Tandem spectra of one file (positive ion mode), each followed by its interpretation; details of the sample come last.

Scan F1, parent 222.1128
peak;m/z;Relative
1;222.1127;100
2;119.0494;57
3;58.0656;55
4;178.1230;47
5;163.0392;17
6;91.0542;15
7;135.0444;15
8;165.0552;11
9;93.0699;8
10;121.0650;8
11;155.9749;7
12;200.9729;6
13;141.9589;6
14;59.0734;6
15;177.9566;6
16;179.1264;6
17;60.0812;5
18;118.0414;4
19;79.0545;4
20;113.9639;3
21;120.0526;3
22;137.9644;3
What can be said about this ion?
Composition C12H16NO3+; not identified further. Confidence 1.00. Elutes at 1.8 min.

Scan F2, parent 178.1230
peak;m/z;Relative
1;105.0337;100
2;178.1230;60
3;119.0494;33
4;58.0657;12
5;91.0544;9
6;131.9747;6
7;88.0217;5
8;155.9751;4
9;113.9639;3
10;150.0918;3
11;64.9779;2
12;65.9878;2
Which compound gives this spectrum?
Composition C11H16NO+; not identified further. Confidence 1.00. Elutes at 1.9 min.
Ranked candidates: 0.30 trimethyl(phenacyl)azanium, C[N+](C)(C)CC(=O)c1ccccc1 as [M]+ | 0.12 Rebemide, CCN(CC)C(=O)c1ccccc1 as [M+H]+ | 0.58 none of these

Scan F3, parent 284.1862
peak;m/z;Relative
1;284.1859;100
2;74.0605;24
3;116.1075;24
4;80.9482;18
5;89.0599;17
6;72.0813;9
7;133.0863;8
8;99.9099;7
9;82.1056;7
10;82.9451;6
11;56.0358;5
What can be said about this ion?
Composition C15H26NO4+; not identified further. Confidence 0.97. Elutes at 1.9 min.

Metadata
Organism or sample type: Homo sapiens
Mass spectrometer: Q Exactive
Sample: material: serum
Dataset: U19 T1000 Serum Untargeted Metabolomics
